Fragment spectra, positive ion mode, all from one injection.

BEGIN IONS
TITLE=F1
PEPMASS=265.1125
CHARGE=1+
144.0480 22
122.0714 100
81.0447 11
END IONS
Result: Ion formula C12H17N4OS+; adduct and structure open. Confidence 1.00. Retention time: 0.7 min.
Peaks: 81.0447 C4H5N2+ | 122.0714 C6H8N3+ | 144.0480 C6H10NOS+

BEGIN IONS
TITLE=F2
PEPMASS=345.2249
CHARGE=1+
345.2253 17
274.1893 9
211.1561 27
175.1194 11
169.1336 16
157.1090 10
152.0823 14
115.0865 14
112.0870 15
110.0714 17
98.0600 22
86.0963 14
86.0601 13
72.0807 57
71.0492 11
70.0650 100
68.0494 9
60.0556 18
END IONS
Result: Likely formula C14H28N6O4 ([M+H]+, ion C14H29N6O4+). Confidence 0.92. Retention time: 0.9 min.
Peaks: 68.0494 C4H6N+ | 70.0650 C4H8N+ | 71.0492 C4H7O+ | 72.0807 C4H10N+ | 86.0601 C4H8NO+ | 86.0963 C5H12N+ | 98.0600 C5H8NO+ | 110.0714 C5H8N3+ | 112.0870 C5H10N3+ | 115.0865 C5H11N2O+ | 152.0823 C7H10N3O+ | 157.1090 C6H13N4O+ | 169.1336 C9H17N2O+ | 175.1194 C6H15N4O2+ | 211.1561 C10H19N4O+ | 345.2253 C14H29N6O4+ (precursor)
Chance of each structure for C14H28N6O4 [M+H]+: Arg-Val-Ala, CC(NC(=O)C(NC(=O)C(N)CCCN=C(N)N)C(C)C)C(=O)O: 0.49 | other: 0.51

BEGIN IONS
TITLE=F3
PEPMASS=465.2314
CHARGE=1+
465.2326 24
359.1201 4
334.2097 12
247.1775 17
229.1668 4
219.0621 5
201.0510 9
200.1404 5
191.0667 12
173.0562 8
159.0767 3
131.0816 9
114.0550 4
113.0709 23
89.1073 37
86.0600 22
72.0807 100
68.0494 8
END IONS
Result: Likely formula C17H32N6O9 ([M+H]+, ion C17H33N6O9+). Class: Carboxylic acids and derivatives. Confidence 0.96. Retention time: 1.0 min.
Peaks: 68.0494 C4H6N+ | 72.0807 C4H10N+ | 86.0600 C4H8NO+ | 89.1073 C4H13N2+ | 113.0709 C5H9N2O+ | 114.0550 C5H8NO2+ | 131.0816 C5H11N2O2+ | 219.0621 C8H7N6O2+ | 465.2326 C17H33N6O9+ (precursor)
Chance of each structure for C17H32N6O9 [M+H]+: NCCCCNC(=O)C(CCCN(O)C=O)NC(=O)C(CO)NC(=O)C(N)C(O)C(=O)O (in silico): 0.17 | other: 0.83

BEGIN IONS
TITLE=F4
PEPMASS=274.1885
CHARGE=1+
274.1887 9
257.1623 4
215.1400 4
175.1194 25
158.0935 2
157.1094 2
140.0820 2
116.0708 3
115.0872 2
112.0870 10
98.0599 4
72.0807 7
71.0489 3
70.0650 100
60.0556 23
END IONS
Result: Likely formula C11H23N5O3 ([M+H]+, ion C11H24N5O3+). Confidence 1.00. Retention time: 1.1 min.
Peaks: 70.0650 C4H8N+ | 72.0807 C4H10N+ | 98.0599 C5H8NO+ | 112.0870 C5H10N3+ | 175.1194 C6H15N4O2+ | 274.1887 C11H24N5O3+ (precursor)
Chance of each structure for C11H23N5O3 [M+H]+: Arg-Val, CC(C)C(NC(=O)C(N)CCCNC(=N)N)C(=O)O: 0.18 | other: 0.82

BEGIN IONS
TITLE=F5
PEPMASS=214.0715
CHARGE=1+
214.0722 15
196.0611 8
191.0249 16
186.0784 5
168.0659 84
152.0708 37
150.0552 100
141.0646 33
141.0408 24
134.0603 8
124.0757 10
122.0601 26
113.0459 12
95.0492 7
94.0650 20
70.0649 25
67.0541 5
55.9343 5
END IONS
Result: Likely formula C9H11NO5 ([M+H]+, ion C9H12NO5+). Confidence 0.96. Retention time: 1.1 min.
Peaks: 67.0541 C5H7+ | 70.0649 C4H8N+ | 94.0650 C6H8N+ | 95.0492 C6H7O+ | 122.0601 C7H8NO+ | 124.0757 C7H10NO+ | 134.0603 C8H8NO+ | 150.0552 C8H8NO2+ | 152.0708 C8H10NO2+ | 168.0659 C8H10NO3+ | 196.0611 C9H10NO4+ | 214.0722 C9H12NO5+ (precursor)
Chance of each structure for C9H11NO5 [M+H]+: Cc1ncc(CO)c(C(O)C(=O)O)c1O: 0.09 | 2-[3-hydroxy-4,5-bis(hydroxymethyl)-2-pyridinyl]acetic acid, O=C(O)Cc1ncc(CO)c(CO)c1O: 0.08 | other: 0.83

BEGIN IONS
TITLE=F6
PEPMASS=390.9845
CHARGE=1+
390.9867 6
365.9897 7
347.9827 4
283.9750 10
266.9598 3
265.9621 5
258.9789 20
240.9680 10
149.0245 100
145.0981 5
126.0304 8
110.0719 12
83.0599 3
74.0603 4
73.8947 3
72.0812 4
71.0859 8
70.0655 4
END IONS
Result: Unknown. Retention time: 1.1 min.

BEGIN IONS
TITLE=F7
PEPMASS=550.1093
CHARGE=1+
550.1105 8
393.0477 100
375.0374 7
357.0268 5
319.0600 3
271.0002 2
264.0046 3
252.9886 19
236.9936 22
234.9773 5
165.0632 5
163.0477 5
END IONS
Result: Not annotated. Retention time: 1.1 min.

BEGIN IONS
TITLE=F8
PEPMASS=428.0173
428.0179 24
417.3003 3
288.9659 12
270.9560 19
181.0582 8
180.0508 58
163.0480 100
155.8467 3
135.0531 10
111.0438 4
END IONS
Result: No confident match or formula. Retention time: 1.1 min.

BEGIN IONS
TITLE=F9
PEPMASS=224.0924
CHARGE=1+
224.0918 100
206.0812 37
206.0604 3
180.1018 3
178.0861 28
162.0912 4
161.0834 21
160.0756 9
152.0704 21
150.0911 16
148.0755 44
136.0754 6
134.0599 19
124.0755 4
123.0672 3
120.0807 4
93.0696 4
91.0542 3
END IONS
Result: Likely formula C11H13NO4 ([M+H]+, ion C11H14NO4+). Confidence 0.78. Retention time: 1.2 min.
Peaks: 91.0542 C7H7+ | 93.0696 C7H9+ | 120.0807 C8H10N+ | 124.0755 C7H10NO+ | 134.0599 C8H8NO+ | 136.0754 C8H10NO+ | 148.0755 C9H10NO+ | 150.0911 C9H12NO+ | 152.0704 C8H10NO2+ | 160.0756 C10H10NO+ | 161.0834 C10H11NO+• | 162.0912 C10H12NO+ | 178.0861 C10H12NO2+ | 180.1018 C10H14NO2+ | 206.0812 C11H12NO3+ | 224.0918 C11H14NO4+ (precursor)

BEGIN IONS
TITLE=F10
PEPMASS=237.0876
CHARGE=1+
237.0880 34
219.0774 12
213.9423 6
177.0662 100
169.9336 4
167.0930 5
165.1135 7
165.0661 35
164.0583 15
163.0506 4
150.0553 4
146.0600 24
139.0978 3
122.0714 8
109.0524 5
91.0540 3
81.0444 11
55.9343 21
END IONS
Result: Ion formula C11H13N2O4+; adduct and structure open. Confidence 1.00. Retention time: 1.2 min.
Peaks: 81.0444 C4H5N2+ | 146.0600 C9H8NO+ | 163.0506 C8H7N2O2+ | 164.0583 C8H8N2O2+• | 165.0661 C8H9N2O2+ | 177.0662 C9H9N2O2+ | 237.0880 C11H13N2O4+ (precursor)

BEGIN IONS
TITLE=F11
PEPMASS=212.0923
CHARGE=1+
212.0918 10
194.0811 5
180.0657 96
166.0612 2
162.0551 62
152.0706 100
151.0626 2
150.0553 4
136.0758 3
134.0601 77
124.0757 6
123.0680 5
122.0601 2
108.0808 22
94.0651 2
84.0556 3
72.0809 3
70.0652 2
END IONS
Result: Ion formula C10H14NO4+; adduct and structure open. Confidence 1.00. Retention time: 1.3 min.
Peaks: 108.0808 C7H10N+ | 124.0757 C7H10NO+ | 134.0601 C8H8NO+ | 152.0706 C8H10NO2+ | 162.0551 C9H8NO2+ | 180.0657 C9H10NO3+ | 194.0811 C10H12NO3+ | 212.0918 C10H14NO4+ (precursor)

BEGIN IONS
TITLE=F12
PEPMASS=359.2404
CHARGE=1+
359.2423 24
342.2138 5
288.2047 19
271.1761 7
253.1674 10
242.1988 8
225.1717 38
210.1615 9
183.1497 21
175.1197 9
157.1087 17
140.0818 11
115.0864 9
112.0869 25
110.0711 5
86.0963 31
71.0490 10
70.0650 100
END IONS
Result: Likely formula C15H30N6O4 ([M+H]+, ion C15H31N6O4+). Confidence 0.97. Retention time: 1.3 min.
Peaks: 70.0650 C4H8N+ | 71.0490 C4H7O+ | 86.0963 C5H12N+ | 110.0711 C5H8N3+ | 112.0869 C5H10N3+ | 115.0864 C5H11N2O+ | 140.0818 C6H10N3O+ | 157.1087 C6H13N4O+ | 175.1197 C6H15N4O2+ | 183.1497 C10H19N2O+ | 225.1717 C11H21N4O+ | 271.1761 C12H23N4O3+ | 342.2138 C15H28N5O4+ | 359.2423 C15H31N6O4+ (precursor)
Chance of each structure for C15H30N6O4 [M+H]+: Arg-Leu-Ala, CC(C)CC(NC(=O)C(N)CCCN=C(N)N)C(=O)NC(C)C(=O)O: 0.16 | Arg-Ile-Ala, CCC(C)C(NC(=O)C(N)CCCN=C(N)N)C(=O)NC(C)C(=O)O: 0.09 | other: 0.75

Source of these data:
Organism: Burkholderia
Acquired on: Orbitrap ID-X
Study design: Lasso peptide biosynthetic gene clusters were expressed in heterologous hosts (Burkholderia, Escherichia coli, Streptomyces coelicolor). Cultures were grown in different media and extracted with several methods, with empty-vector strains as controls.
Sample metadata: method: Orbitrap ID-X LC-MS/MS; extract: butanol; genotype: empty vector control
Title: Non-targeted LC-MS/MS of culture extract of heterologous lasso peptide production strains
